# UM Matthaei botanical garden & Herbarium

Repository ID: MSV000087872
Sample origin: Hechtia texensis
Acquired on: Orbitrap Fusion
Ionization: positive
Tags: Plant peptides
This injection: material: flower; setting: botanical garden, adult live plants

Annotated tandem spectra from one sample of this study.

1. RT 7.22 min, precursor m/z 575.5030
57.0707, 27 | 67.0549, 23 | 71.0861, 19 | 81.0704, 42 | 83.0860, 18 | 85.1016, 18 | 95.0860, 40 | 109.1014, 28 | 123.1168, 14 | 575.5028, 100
Composition C37H67O4+; not identified further. Likely class: Glycerolipids.
Assigned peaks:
m/z 575.5028 precursor
m/z 123.1168 C9H15+
m/z 109.1014 C8H13+
m/z 95.0860 C7H11+
m/z 85.1016 C6H13+
m/z 83.0860 C6H11+
m/z 81.0704 C6H9+
m/z 71.0861 C5H11+
m/z 67.0549 C5H7+
m/z 57.0707 C4H9+

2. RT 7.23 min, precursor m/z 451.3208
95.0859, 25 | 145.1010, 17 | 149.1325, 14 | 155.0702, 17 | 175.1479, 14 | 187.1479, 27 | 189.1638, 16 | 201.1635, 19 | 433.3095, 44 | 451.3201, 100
Composition C30H43O3+; not identified further.
Assigned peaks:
m/z 451.3201 precursor
m/z 433.3095 C30H41O2+ (H2O lost)
m/z 201.1635 C15H21+
m/z 189.1638 C14H21+
m/z 187.1479 C14H19+
m/z 175.1479 C13H19+
m/z 155.0702 C8H11O3+
m/z 149.1325 C11H17+
m/z 145.1010 C11H13+
m/z 95.0859 C7H11+

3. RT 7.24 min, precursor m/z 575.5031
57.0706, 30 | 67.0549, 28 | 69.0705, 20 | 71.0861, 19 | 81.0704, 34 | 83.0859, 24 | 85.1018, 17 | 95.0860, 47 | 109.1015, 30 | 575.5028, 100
Composition C37H67O4+; not identified further. Likely class: Glycerolipids.
Assigned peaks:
m/z 575.5028 precursor
m/z 109.1015 C8H13+
m/z 95.0860 C7H11+
m/z 85.1018 C6H13+
m/z 83.0859 C6H11+
m/z 81.0704 C6H9+
m/z 71.0861 C5H11+
m/z 69.0705 C5H9+
m/z 67.0549 C5H7+
m/z 57.0706 C4H9+

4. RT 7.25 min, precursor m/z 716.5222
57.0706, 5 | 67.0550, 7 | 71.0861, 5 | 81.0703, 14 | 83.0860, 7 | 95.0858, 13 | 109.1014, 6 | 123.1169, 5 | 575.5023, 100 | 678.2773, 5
Fragments are those of a phosphatidylethanolamine. Mass fits PE 34:2, C39H74NO8P, as [M+H]+. Sum composition; the individual chains are not resolved.
Assigned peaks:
m/z 575.5023 C37H67O4+ (C2H8NO4P lost)
m/z 123.1169 C9H15+
m/z 109.1014 C8H13+
m/z 95.0858 C7H11+
m/z 83.0860 C6H11+
m/z 81.0703 C6H9+
m/z 71.0861 C5H11+
m/z 67.0550 C5H7+
m/z 57.0706 C4H9+

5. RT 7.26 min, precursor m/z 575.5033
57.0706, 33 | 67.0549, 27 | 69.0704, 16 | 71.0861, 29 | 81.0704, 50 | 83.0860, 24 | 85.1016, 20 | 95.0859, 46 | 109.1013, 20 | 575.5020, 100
Composition C37H67O4+; not identified further. Likely class: Glycerolipids.
Assigned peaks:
m/z 575.5020 precursor
m/z 109.1013 C8H13+
m/z 95.0859 C7H11+
m/z 85.1016 C6H13+
m/z 83.0860 C6H11+
m/z 81.0704 C6H9+
m/z 71.0861 C5H11+
m/z 69.0704 C5H9+
m/z 67.0549 C5H7+
m/z 57.0706 C4H9+

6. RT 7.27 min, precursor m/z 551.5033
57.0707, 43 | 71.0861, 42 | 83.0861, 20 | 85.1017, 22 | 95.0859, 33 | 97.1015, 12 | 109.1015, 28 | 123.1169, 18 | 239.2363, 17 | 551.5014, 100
Composition C35H67O4+; not identified further. Likely class: Glycerolipids.
Assigned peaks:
m/z 551.5014 precursor
m/z 239.2363 C16H31O+
m/z 123.1169 C9H15+
m/z 109.1015 C8H13+
m/z 97.1015 C7H13+
m/z 95.0859 C7H11+
m/z 85.1017 C6H13+
m/z 83.0861 C6H11+
m/z 71.0861 C5H11+
m/z 57.0707 C4H9+

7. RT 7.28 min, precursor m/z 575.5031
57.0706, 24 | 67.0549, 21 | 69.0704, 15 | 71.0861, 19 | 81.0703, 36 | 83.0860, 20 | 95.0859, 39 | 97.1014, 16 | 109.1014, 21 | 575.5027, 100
Composition C37H67O4+; not identified further. Likely class: Glycerolipids.
Assigned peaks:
m/z 575.5027 precursor
m/z 109.1014 C8H13+
m/z 97.1014 C7H13+
m/z 95.0859 C7H11+
m/z 83.0860 C6H11+
m/z 81.0703 C6H9+
m/z 71.0861 C5H11+
m/z 69.0704 C5H9+
m/z 67.0549 C5H7+
m/z 57.0706 C4H9+

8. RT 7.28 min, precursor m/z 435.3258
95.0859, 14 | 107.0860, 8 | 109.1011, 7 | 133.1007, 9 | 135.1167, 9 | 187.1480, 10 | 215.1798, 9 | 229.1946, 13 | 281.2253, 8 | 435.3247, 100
Composition C30H43O2+; not identified further.
Assigned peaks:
m/z 435.3247 precursor
m/z 281.2253 C21H29+ (C9H14O2 lost)
m/z 229.1946 C17H25+
m/z 215.1798 C16H23+
m/z 187.1480 C14H19+
m/z 135.1167 C10H15+
m/z 133.1007 C10H13+
m/z 109.1011 C8H13+
m/z 107.0860 C8H11+
m/z 95.0859 C7H11+
Possible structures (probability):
CC(=CC=CC(C)C1CCC2(C)C3CCC4C(C)(C)C(=O)CCC45CC35CCC12C)C(=O)O as [M+H-H2O]+ (8%)
CC(=CCCC(C=O)C1CCC2(C)C3=C(CCC12C)C1(C)CCC(O)C(C)(C)C1CC3)C(=O)O as [M+H-2H2O]+ (4%)
none of these (88%)

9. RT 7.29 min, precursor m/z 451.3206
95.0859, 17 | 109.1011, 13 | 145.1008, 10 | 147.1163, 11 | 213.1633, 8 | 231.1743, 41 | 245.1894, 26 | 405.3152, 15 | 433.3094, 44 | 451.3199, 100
Composition C30H43O3+; not identified further.
Assigned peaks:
m/z 451.3199 precursor
m/z 433.3094 C30H41O2+ (H2O lost)
m/z 405.3152 C29H41O+ (CH2O2 lost)
m/z 245.1894 C17H25O+
m/z 231.1743 C16H23O+
m/z 213.1633 C16H21+
m/z 147.1163 C11H15+
m/z 145.1008 C11H13+
m/z 109.1011 C8H13+
m/z 95.0859 C7H11+

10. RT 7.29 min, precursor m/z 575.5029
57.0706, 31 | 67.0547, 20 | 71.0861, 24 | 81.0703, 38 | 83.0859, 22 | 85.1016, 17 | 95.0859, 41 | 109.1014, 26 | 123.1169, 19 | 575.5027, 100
Composition C37H67O4+; not identified further. Likely class: Glycerolipids.
Assigned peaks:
m/z 575.5027 precursor
m/z 123.1169 C9H15+
m/z 109.1014 C8H13+
m/z 95.0859 C7H11+
m/z 85.1016 C6H13+
m/z 83.0859 C6H11+
m/z 81.0703 C6H9+
m/z 71.0861 C5H11+
m/z 67.0547 C5H7+
m/z 57.0706 C4H9+

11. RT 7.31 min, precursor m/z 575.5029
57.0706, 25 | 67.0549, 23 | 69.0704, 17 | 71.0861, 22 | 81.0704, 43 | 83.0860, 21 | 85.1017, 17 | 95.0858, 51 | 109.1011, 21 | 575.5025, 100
Composition C37H67O4+; not identified further. Likely class: Glycerolipids.
Assigned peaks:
m/z 575.5025 precursor
m/z 109.1011 C8H13+
m/z 95.0858 C7H11+
m/z 85.1017 C6H13+
m/z 83.0860 C6H11+
m/z 81.0704 C6H9+
m/z 71.0861 C5H11+
m/z 69.0704 C5H9+
m/z 67.0549 C5H7+
m/z 57.0706 C4H9+

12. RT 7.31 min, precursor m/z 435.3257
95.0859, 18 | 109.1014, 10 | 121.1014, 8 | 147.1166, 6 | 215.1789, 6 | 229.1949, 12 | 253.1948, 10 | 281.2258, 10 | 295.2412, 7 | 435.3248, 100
Composition C30H43O2+; not identified further.
Assigned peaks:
m/z 435.3248 precursor
m/z 295.2412 C22H31+ (C8H12O2 lost)
m/z 281.2258 C21H29+ (C9H14O2 lost)
m/z 253.1948 C19H25+ (C11H18O2 lost)
m/z 229.1949 C17H25+
m/z 215.1789 C16H23+
m/z 147.1166 C11H15+
m/z 121.1014 C9H13+
m/z 109.1014 C8H13+
m/z 95.0859 C7H11+
